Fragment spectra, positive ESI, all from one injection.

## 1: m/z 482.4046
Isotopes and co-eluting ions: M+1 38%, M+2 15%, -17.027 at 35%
89.0595 100
133.0857 83
283.1750 46 C12H27O7+ (loss of C13H29N)
177.1119 30
88.1120 17
381.7729 15
71.8833 14
52.9295 14
Ion C25H56NO7+, likely [M+NH4]+ of C25H52O7; structure open. Class: Organooxygen compounds. Estimated probability 0.92. RT 1139 s. CE 30.
Ranked candidates for C25H52O7 [M+NH4]+: CCCCCCCCCCCCCOCCOCCOCCOCCOCCOCCO, p=28% | CCCCCCCCCCCC(C)OCCOCCOCCOCCOCCOCCO (in silico), p=6% | other, p=66%

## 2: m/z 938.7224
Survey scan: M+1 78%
119.0857 100 C9H11+
131.0856 72 C10H11+
105.0699 60 C8H9+
133.1012 56 C10H13+
145.1014 51 C11H13+
161.1333 51
121.1015 48 C9H13+
107.0854 47 C8H11+
201.1636 46 C15H21+
117.0698 43 C9H9+
619.4714 42 C41H63O4+
173.1321 39 C13H17+
109.1010 36 C8H13+
175.1486 31 C13H19+
625.5200 31 C44H67NO+•
135.1170 31 C10H15+
159.1173 30 C12H15+
171.1173 29 C13H15+
184.0728 28 C9H12O4+•
149.1325 27 C11H17+
143.0856 27 C11H11+
554.1394 23
The ion is C61H96NO6+. Class: Glycerolipids. Estimated probability 1.00. RT 1148 s. CE 30.

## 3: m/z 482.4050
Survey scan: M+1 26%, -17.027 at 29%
89.0594 100
133.0858 96
283.1752 57 C12H27O7+ (loss of C13H29N)
177.1120 28
161.1997 16
115.9150 14
144.0856 14
Ion C25H56NO7+, likely [M+NH4]+ of C25H52O7; structure open. Class: Organooxygen compounds. Estimated probability 0.92. RT 1145 s. CE 30.
Ranked candidates for C25H52O7 [M+NH4]+: CCCCCCCCCCCCCOCCOCCOCCOCCOCCOCCO, p=28% | CCCCCCCCCCCC(C)OCCOCCOCCOCCOCCOCCO (in silico), p=6% | other, p=66%

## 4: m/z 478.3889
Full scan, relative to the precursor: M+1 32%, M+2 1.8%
88.1118 100 C5H14N+
59.0602 2
458.5237 2
102.1277 2
313.6874 1
54.9154 1
The ion is C29H52NO4+. Estimated probability 0.97. RT 1144 s. CE 30.

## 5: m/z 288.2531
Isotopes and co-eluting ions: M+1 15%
106.0860 100 C4H12NO2+ (loss of C12H22O)
88.0755 68 C4H10NO+
227.2005 37 C14H27O2+ (loss of C2H7NO)
288.2546 22 precursor
283.6993 12
[M+H]+ of C16H33NO3: Lauryl diethanolamide, CCCCCCCCCCCC(=O)N(CCO)CCO, or an isomer much like it. Class: Fatty Acyls. Estimated probability 0.99. RT 1141 s. CE 30.
Ranked candidates for C16H33NO3 [M+H]+: Lauryl diethanolamide, CCCCCCCCCCCC(=O)N(CCO)CCO, p=16% | other, p=84%

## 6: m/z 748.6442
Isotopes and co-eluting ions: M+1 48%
449.3616 100 C28H49O4+
95.0854 80 C7H11+
451.3783 75 C28H51O4+
601.5187 65 C39H69O4+ (loss of C7H17NO2)
505.4262 27
81.0699 24 C6H9+
109.1012 20 C8H13+
123.1166 19 C9H15+
121.1014 17 C9H13+
629.5474 16 C41H73O4+ (loss of C5H13NO2)
83.0858 15 C6H11+
97.1010 13 C7H13+
423.3446 13
425.3588 12
184.0741 12
85.0648 11 C5H9O+
263.2377 11
135.1171 10 C10H15+
491.4069 9
346.8428 8
triacylglycerol; TG 43:3; C46H82O6; [M+NH4]+. RT 1147 s. CE 30.

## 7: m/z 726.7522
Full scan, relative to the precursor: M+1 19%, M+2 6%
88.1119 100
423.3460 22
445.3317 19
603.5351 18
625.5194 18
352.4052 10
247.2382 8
Not annotated. RT 1146 s. CE 30.

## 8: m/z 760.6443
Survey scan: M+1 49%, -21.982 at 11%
465.3940 100 C29H53O4+
95.0850 42 C7H11+
475.3758 38 C30H51O4+
81.0697 37 C6H9+
123.1163 31 C9H15+
121.1013 30 C9H13+
585.4824 29
163.1485 23 C12H19+
107.0855 20 C8H11+
109.1009 20 C8H13+
149.1329 18 C11H17+
215.1643 17 C12H23O3+
135.1174 17 C10H15+
261.2220 16
93.0698 16 C7H9+
184.0742 16
83.0855 14 C6H11+
243.2101 10 C18H27+
97.1011 10 C7H13+
177.1639 9 C13H21+
145.1009 9 C11H13+
233.2254 8 C17H29+
Ion C47H86NO6+, likely [M+NH4]+ of C47H82O6; structure open. Class: Glycerolipids. Estimated probability 0.95. RT 1144 s. CE 30.

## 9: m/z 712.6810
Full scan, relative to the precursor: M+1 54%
694.6707 100 C44H88NO4+ (loss of H2O)
268.2633 58 C17H34NO+
250.2526 27 C17H32N+
676.6583 26 C44H86NO3+ (loss of 2 H2O)
286.2739 25 C17H36NO2+
296.2948 19 C19H38NO+
695.6717 16
251.2370 8 C17H31O+
314.3049 7 C19H40NO2+
278.2839 7 C19H36N+
238.2535 6
658.6479 5 C44H84NO2+ (loss of 3 H2O)
426.4312 4
95.0854 4
304.2858 3
269.2664 3
182.0809 3
677.6653 3
694.5149 3
694.8284 2
398.4005 2
444.4855 2
Ion C44H90NO5+, likely [M+H]+ of C44H89NO5; structure open. Class: Sphingolipids. Estimated probability 0.99. RT 1142 s. CE 30.

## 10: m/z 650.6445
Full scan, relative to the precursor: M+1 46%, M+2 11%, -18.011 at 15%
250.2526 100 C17H32N+
268.2630 18 C17H34NO+
238.2529 10 C16H32N+
632.6266 5
251.2565 5
250.2253 2
382.4044 1
614.6245 1
360.9320 1
88.1121 1
Ion C42H84NO3+, likely [M+H]+ of C42H83NO3; structure open. Class: Sphingolipids. Estimated probability 0.99. RT 1139 s. CE 30.

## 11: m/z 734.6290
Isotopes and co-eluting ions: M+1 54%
505.4243 100 C32H57O4+
121.1009 31 C9H13+
533.4542 29 C34H61O4+
491.4086 26 C31H55O4+
477.3910 26
283.2266 25 C17H31O3+
83.0855 23 C6H11+
95.0853 22 C7H11+
135.1168 22 C10H15+
109.1008 22 C8H13+
297.2415 21 C18H33O3+
177.1632 17 C13H21+
81.0698 16 C6H9+
506.4316 14 C32H58O4+•
97.1012 11 C7H13+
123.1169 11 C9H15+
311.2589 11
149.1329 10 C11H17+
191.1796 10 C14H23+
195.1744 9 C13H23O+
437.3619 8 C27H49O4+
111.1168 8 C8H15+
Level 3: TG 42:3 | C45H80O6 | [M+NH4]+. Only the total of carbons and double bonds is known. RT 1145 s. CE 30.

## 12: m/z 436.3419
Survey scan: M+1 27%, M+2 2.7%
149.0230 100 C8H5O3+
167.0341 18 C8H7O4+
71.0854 17 C5H11+
74.0964 9
115.0756 8 C6H11O2+
223.1622 7
78.8747 5
Ion C26H46NO4+, likely [M+NH4]+ of C26H42O4; structure open. Class: Benzene and substituted derivatives. Estimated probability 0.94. RT 1145 s. CE 30.

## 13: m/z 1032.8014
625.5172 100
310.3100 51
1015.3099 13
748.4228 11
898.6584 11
Not annotated. RT 1143 s. CE 30.

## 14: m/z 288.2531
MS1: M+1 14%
106.0858 100 C4H12NO2+ (loss of C12H22O)
88.0755 56 C4H10NO+
227.2007 18 C14H27O2+ (loss of C2H7NO)
288.2532 13 precursor
143.0145 9
168.1496 8
[M+H]+ of C16H33NO3: Lauryl diethanolamide, CCCCCCCCCCCC(=O)N(CCO)CCO, or an isomer much like it. Class: Fatty Acyls. Estimated probability 0.99. RT 1147 s. CE 30.
Ranked candidates for C16H33NO3 [M+H]+: Lauryl diethanolamide, CCCCCCCCCCCC(=O)N(CCO)CCO, p=16% | other, p=84%

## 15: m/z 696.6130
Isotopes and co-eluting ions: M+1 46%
411.3466 100 C25H47O4+
577.5184 81 C37H69O4+ (loss of C5H13NO2)
409.3310 76 C25H45O4+
85.0647 26 C5H9O+
95.0853 21 C7H11+
423.3468 17 C26H47O4+
383.3154 17 C23H43O4+
109.1010 14 C8H13+
97.1009 14 C7H13+
397.3309 13 C24H45O4+
81.0698 13 C6H9+
437.3622 13 C27H49O4+
83.0854 12 C6H11+
123.1166 10 C9H15+
451.3781 8 C28H51O4+
135.1165 8 C10H15+
535.4714 7 C34H63O4+ (loss of C8H19NO2)
121.1011 7 C9H13+
578.5203 6
395.3156 6 C24H43O4+
111.1165 6 C8H15+
137.1319 5 C10H17+
[M+NH4]+ of TG 39:1, C42H78O6 (rule-based lipid annotation). RT 1150 s. CE 30.

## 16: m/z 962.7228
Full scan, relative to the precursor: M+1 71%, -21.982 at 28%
131.0850 100 C10H11+
201.1646 92
117.0697 82 C9H9+
159.1174 60 C12H15+
105.0696 59 C8H9+
121.1015 55 C9H13+
145.1015 55 C11H13+
147.1171 54 C11H15+
133.1011 50 C10H13+
119.0852 47 C9H11+
359.2593 47 C26H33N+•
643.4753 45
143.0853 42 C11H11+
107.0852 41 C8H11+
129.0698 33 C10H9+
185.1333 33
161.1325 31 C12H17+
173.1319 30 C13H17+
211.1486 28 C16H19+
955.0225 25
135.1176 23
The ion is C63H96NO6+. Class: Glycerolipids. Estimated probability 0.99. RT 1147 s. CE 30.

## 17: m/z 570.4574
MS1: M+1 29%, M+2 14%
133.0855 100 C6H13O3+
89.0596 91 C4H9O2+
371.2245 23
177.1127 22 C8H17O4+
88.1119 14
83.8950 11
334.2903 11
Ion C29H64NO9+, likely [M+NH4]+ of C29H60O9; structure open. Class: Organooxygen compounds. Estimated probability 0.94. RT 1146 s. CE 30.
Ranked candidates for C29H60O9 [M+NH4]+: CCCCCCCCCCCC(C)OCCOCCOCCOCCOCCOCCOCCOCCO, p=26% | CCCCCCCCCCCCCOCCOCCOCCOCCOCCOCCOCCOCCO, p=14% | CCCCCCCCCCC(CC)OCCOCCOCCOCCOCCOCCOCCOCCO (in silico), p=4% | CCCCCCC(CCCCCC)OCCOCCOCCOCCOCCOCCOCCOCCO (in silico), p=3% | other, p=53%

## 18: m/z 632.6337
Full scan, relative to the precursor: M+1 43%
250.2527 100 C17H32N+
238.2526 17 C16H32N+
268.2634 16 C17H34NO+
251.2557 4
632.6372 3 precursor
382.4040 3
266.2477 2
88.1122 2
614.6226 2
236.2375 1
83.0856 1
81.0698 1
95.0854 1
121.1007 1
239.2583 1
The ion is C42H82NO2+. Class: Sphingolipids. Estimated probability 1.00. RT 1141 s. CE 30.

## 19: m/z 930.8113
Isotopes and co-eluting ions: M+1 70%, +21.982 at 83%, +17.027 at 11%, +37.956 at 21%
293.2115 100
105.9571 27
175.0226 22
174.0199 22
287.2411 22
Not annotated. RT 1146 s. CE 30.

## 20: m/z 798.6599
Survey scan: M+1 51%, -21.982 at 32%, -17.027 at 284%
505.4257 100 C35H55NO+•
95.0853 84 C7H11+
121.1013 69 C9H13+
479.4110 69 C33H53NO+•
135.1170 63 C10H15+
597.4911 51
184.0730 48 C9H12O4+•
91.0544 45 C7H7+
161.1327 42 C12H17+
109.1009 39 C8H13+
93.0696 38 C7H9+
541.4260 37
117.0697 34 C9H9+
159.1171 33 C12H15+
119.0852 31 C9H11+
569.4518 31
147.1173 31 C11H15+
145.1012 30 C11H13+
283.2257 30 C17H31O3+
107.0862 29 C8H11+
555.4425 28
97.1004 28 C7H13+
Precursor ion composition C50H88NO6+; no structure assigned. RT 1147 s. CE 30.

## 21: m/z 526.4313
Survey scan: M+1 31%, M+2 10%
89.0593 100
133.0855 93
327.2006 35 C14H31O8+ (loss of C13H29N)
88.1119 20
177.1113 18
135.1132 11
131.0704 11 C6H11O3+
451.4550 9
227.2448 8
The ion is C27H60NO8+. Class: Organooxygen compounds. Estimated probability 0.99. RT 1143 s. CE 30.

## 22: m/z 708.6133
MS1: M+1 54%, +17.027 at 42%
423.3465 100 C26H47O4+
395.3154 27 C24H43O4+
575.5028 23 C37H67O4+ (loss of C6H15NO2)
409.3313 20 C25H45O4+
95.0853 15 C7H11+
495.2655 14
551.3280 14
603.5341 13 C39H71O4+ (loss of C4H11NO2)
589.5182 13 C38H69O4+ (loss of C5H13NO2)
81.0697 12 C6H9+
99.0802 11 C6H11O+
607.3903 10
135.1166 10 C10H15+
109.1009 10 C8H13+
83.0854 10 C6H11+
121.1009 9 C9H13+
97.1010 8 C7H13+
85.0646 6 C5H9O+
251.2360 6 C17H31O+
149.1320 6 C11H17+
424.3499 5
123.1166 5 C9H15+
[M+NH4]+ of TG 40:2, C43H78O6 (rule-based lipid annotation). Sum composition; the individual chains are not resolved. RT 1144 s. CE 30.

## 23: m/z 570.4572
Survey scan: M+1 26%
133.0854 100 C6H13O3+
89.0594 89 C4H9O2+
177.1122 31 C8H17O4+
88.1120 20
371.2285 19
392.3882 11 C26H50NO+ (loss of C3H14O8)
347.2294 11
The ion is C29H64NO9+. Class: Organooxygen compounds. Estimated probability 0.97. RT 1140 s. CE 30.

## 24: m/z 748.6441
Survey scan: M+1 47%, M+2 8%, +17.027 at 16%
451.3790 100
573.4875 83 C37H65O4+ (loss of C9H21NO2)
449.3644 77
95.0851 76 C7H11+
477.3938 70 C30H53O4+
601.5184 47 C39H69O4+ (loss of C7H17NO2)
123.1168 42 C9H15+
109.1008 29 C8H13+
81.0699 28 C6H9+
135.1173 22 C10H15+
505.4212 17
484.8430 14
113.8569 13
116.8915 12
[M+NH4]+ of TG 43:3, C46H82O6 (rule-based lipid annotation). Sum composition; the individual chains are not resolved. RT 1141 s. CE 30.

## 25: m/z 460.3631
88.1120 100
159.0650 94 C7H11O4+
119.0859 84 C9H11+
383.3158 66 C23H43O4+ (loss of C2H7NO2)
102.1277 59
59.0604 41
74.0966 30
The ion is C25H50NO6+. Estimated probability 0.96. RT 1143 s. CE 30.

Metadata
Species: Caenorhabditis elegans
Instrument: Thermo Orbitrap ID-X Tribrid
Study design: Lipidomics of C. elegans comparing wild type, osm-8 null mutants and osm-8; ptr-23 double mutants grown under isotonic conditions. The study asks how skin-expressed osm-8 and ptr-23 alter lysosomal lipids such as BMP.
Medium: NGM plates with OP50, 51 mM NaCl
Time: day 1 adult
Genotype: wild type
Material: whole worms (day 1 adults)
Method: positive mode lipidomics, C18
Project: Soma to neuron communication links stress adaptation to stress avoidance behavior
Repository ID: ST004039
